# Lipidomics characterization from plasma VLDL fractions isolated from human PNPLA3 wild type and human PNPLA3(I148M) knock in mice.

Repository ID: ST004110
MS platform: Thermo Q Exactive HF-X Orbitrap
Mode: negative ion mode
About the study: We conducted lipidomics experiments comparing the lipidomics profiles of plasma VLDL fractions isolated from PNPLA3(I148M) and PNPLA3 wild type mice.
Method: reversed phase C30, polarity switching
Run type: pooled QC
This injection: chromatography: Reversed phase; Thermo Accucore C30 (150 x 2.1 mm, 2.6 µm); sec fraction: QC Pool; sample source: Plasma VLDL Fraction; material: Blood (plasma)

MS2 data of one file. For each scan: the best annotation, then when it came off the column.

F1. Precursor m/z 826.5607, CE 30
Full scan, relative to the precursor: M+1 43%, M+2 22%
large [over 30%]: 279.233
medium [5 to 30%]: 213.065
Likely formula C44H80NO8P ([M+HCOO]-, ion C45H81NO10P-). Class: Glycerophospholipids. RT 10.4 min.
Fragment ions: 279.233 = C18H31O2-

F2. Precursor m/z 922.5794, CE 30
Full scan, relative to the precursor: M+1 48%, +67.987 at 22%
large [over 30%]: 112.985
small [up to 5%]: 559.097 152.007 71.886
Composition C48H86NNaO12P-; not identified further. This ion alone may not settle the call. RT 13.1 min.
Fragment ions: 112.985 = C2H2NaO4-

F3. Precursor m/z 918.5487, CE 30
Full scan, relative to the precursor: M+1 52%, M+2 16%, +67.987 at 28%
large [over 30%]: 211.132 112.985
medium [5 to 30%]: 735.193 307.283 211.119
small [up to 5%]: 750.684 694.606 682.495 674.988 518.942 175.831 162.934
Composition C48H82NNaO12P-; not identified further. This ion alone may not settle the call. RT 11.0 min.
Fragment ions: 682.495 = C42H69NO4P-; 211.132 = C10H20NaO3-; 112.985 = C2H2NaO4-

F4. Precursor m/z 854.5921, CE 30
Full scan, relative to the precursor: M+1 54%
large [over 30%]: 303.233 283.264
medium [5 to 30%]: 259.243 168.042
[M+HCOO]- of PC 38:4, C46H84NO8P. RT 13.2 min.
Fragment ions: 303.233 = C20H31O2-; 283.264 = C18H35O2-; 259.243 = C19H31-; 168.042 = C4H11NO4P-

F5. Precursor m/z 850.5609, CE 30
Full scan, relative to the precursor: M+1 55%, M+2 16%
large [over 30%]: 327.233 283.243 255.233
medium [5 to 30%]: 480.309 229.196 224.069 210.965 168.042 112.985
[M+HCOO]- of PC 38:6, C46H80NO8P. RT 10.8 min.
Fragment ions: 480.309 = C23H47NO7P-; 327.233 = C22H31O2-; 283.243 = C21H31-; 255.233 = C16H31O2-; 229.196 = C17H25-; 224.069 = C7H15NO5P-; 210.965 = C4H4O8P-; 168.042 = C4H11NO4P-

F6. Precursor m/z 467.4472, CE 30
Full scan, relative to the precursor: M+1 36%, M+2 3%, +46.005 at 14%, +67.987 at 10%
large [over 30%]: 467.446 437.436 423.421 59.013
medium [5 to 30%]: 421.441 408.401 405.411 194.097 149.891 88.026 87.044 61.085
Composition C30H59O3-; not identified further. Class: Fatty Acyls. RT 11.7 min.
Fragment ions: 467.446 = C30H59O3- (precursor); 437.436 = C29H57O2- (loss of CH2O); 423.421 = C28H55O2- (loss of C2H4O); 421.441 = C29H57O- (loss of CH2O2); 405.411 = C28H53O- (loss of C2H6O2); 59.013 = C2H3O2-

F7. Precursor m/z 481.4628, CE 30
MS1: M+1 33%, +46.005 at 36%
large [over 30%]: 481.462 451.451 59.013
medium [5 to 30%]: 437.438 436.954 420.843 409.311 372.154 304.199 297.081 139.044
Composition C31H61O3-; not identified further. RT 12.4 min.
Fragment ions: 481.462 = C31H61O3- (precursor); 451.451 = C30H59O2- (loss of CH2O); 59.013 = C2H3O2-

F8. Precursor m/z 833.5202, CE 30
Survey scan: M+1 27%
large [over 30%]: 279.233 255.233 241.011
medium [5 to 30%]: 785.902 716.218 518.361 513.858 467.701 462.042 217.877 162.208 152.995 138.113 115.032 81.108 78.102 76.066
PI 16:0_18:2, C43H79O13P, [M-H]-; phosphatidylinositol by its class-specific fragments. RT 9.8 min.
Fragment ions: 518.361 = C31H50O6-•; 279.233 = C18H31O2-; 255.233 = C16H31O2-; 241.011 = C6H10O8P-; 152.995 = C3H6O5P-

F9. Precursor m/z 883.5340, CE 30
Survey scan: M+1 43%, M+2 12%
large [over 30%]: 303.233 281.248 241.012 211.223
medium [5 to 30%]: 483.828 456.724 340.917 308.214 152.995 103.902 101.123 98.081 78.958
Lipid: PI 18:1_20:4 (C47H81O13P, [M-H]-). Chain lengths come from the fragments; sn-positions and double-bond positions are open. RT 9.9 min.
Fragment ions: 303.233 = C20H31O2-; 281.248 = C18H33O2-; 241.012 = C6H10O8P-; 152.995 = C3H6O5P-; 78.958 = O3P-

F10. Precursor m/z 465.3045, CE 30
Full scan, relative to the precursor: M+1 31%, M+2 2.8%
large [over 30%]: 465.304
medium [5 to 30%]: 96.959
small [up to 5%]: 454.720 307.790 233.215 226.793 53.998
Likely formula C27H46O4S ([M-H]-, ion C27H45O4S-). RT 5.8 min.
Structure candidates for C27H46O4S [M-H]-, most likely first: cholesterol sulfate, CC(C)CCCC(C)C1CCC2C3CC=C4CC(OS(=O)(=O)O)CCC4(C)C3CCC12C (0.45); CC(CCC(C)(C)C)C1CCC2C3CC=C4CC(OS(=O)(=O)O)CCC4(C)C3CCC12C (0.08); CC(C)CCCC(C)C1CC2C3CC=C4CC(OS(=O)(=O)O)CCC4(C)C3CCC2(C)C1 (0.06); CC(C)CCCC(C)C1CCC2C3CC=C4CCCC(OS(=O)(=O)O)C4(C)C3CCC12C (0.04); 5a-cholest-7-en-3b-ol sulfate, CC(C)CCCC(C)C1CCC2C3=CCC4CC(OS(=O)(=O)O)CCC4(C)C3CCC21C (0.03); other (0.34)
Fragment ions: 465.304 = C27H45O4S- (precursor); 96.959 = HO4S-

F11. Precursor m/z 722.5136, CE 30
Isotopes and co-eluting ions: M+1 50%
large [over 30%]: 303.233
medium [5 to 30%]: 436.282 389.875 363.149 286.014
Likely formula C41H74NO7P ([M-H]-, ion C41H73NO7P-). RT 12.3 min.
Fragment ions: 436.282 = C21H43NO6P-; 303.233 = C20H31O2-

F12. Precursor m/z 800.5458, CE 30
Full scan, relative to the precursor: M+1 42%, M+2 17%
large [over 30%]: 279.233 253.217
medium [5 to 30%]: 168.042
Likely formula C42H78NO8P ([M+HCOO]-, ion C43H79NO10P-). RT 10.0 min.
Fragment ions: 279.233 = C18H31O2-; 253.217 = C16H29O2-; 168.042 = C4H11NO4P-

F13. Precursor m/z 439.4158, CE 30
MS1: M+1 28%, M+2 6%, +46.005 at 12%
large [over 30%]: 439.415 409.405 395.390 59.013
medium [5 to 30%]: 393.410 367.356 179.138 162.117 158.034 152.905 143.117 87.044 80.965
Composition C28H55O3-; not identified further. RT 10.8 min.
Fragment ions: 439.415 = C28H55O3- (precursor); 409.405 = C27H53O2- (loss of CH2O); 395.390 = C26H51O2- (loss of C2H4O); 393.410 = C27H53O- (loss of CH2O2)

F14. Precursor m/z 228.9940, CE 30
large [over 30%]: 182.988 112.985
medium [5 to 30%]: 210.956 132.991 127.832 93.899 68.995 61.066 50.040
Composition C4H3F6O4-; not identified further. RT 11.9 min.
Fragment ions: 182.988 = C3HF6O2- (loss of CH2O2); 132.991 = C2HF4O2- (loss of C2H2F2O2); 112.985 = C2F3O2-; 68.995 = CF3-

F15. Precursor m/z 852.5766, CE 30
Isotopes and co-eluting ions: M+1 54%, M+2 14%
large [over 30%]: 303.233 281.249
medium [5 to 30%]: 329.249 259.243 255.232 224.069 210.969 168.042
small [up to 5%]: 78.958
[M+HCOO]- of PC 38:5, C46H82NO8P. RT 11.4 min.
Fragment ions: 329.249 = C22H33O2-; 303.233 = C20H31O2-; 281.249 = C18H33O2-; 259.243 = C19H31-; 255.232 = C16H31O2-; 224.069 = C7H15NO5P-; 168.042 = C4H11NO4P-

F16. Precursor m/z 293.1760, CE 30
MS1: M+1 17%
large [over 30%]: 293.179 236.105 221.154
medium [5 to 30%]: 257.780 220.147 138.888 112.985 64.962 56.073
Likely formula C17H26O4 ([M-H]-, ion C17H25O4-). RT 6.0 min.
Structure candidates for C17H26O4 [M-H]-, most likely first: CC(C)(C)C1=CC(O)(CCC(=O)O)C=C(C(C)(C)C)C1=O (0.18); CCOC(=O)C1=CC(O)(C(C)(C)C)C(=O)C(C(C)(C)C)=C1 (0.04); (3,5-ditert-butyl-4-hydroxyphenyl) 3-hydroxypropanoate, CC(C)(C)c1cc(OC(=O)CCO)cc(C(C)(C)C)c1O (0.04); other (0.74)
Fragment ions: 236.105 = C13H16O4-•; 221.154 = C14H21O2- (loss of C3H4O2); 220.147 = C14H20O2-•

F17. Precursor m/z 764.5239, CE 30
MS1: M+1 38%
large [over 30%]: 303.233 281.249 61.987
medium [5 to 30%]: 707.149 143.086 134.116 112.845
Composition C43H75NO8P-; not identified further. Class: Glycerophospholipids. RT 11.5 min.
Fragment ions: 303.233 = C20H31O2-; 281.249 = C18H33O2-; 143.086 = C11H11-

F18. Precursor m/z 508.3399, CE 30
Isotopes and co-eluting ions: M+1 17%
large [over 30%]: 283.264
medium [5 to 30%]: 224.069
Likely formula C25H52NO7P ([M-H]-, ion C25H51NO7P-). Class: Glycerophospholipids. RT 4.0 min.
Structure candidates for C25H52NO7P [M-H]-, most likely first: CCCCCCCCCCCCCCCCCC(=O)OCC(O)COP(=O)(O)OCCN(C)C (0.47); other (0.53)
Fragment ions: 283.264 = C18H35O2-; 224.069 = C7H15NO5P-

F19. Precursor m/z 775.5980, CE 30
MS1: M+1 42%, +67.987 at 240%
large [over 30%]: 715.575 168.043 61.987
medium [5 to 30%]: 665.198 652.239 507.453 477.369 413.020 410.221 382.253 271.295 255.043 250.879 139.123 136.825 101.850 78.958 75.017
SM 36:1;O2, C41H83N2O6P, [M+HCOO]-; sphingomyelin by its class-specific fragments. Sum composition; the individual chains are not resolved. RT 12.5 min.
Fragment ions: 715.575 = C40H80N2O6P- (loss of C2H4O2); 382.253 = C28H32N-; 255.043 = C11H12O5P-; 168.043 = C4H11NO4P-; 139.123 = C8H15N2-; 78.958 = O3P-

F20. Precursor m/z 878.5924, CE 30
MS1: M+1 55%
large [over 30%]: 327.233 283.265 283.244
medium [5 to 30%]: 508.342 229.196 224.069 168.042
Likely formula C48H84NO8P ([M+HCOO]-, ion C49H85NO10P-). RT 12.6 min.
Fragment ions: 508.342 = C32H46NO4-; 327.233 = C22H31O2-; 283.265 = C18H35O2-; 229.196 = C17H25-; 224.069 = C7H15NO5P-; 168.042 = C4H11NO4P-

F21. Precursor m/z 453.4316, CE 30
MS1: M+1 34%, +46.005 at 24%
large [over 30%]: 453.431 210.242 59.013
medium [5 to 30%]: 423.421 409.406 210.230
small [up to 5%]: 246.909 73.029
Composition C29H57O3-; not identified further. RT 12.1 min.
Fragment ions: 453.431 = C29H57O3- (precursor); 73.029 = C3H5O2-; 59.013 = C2H3O2-
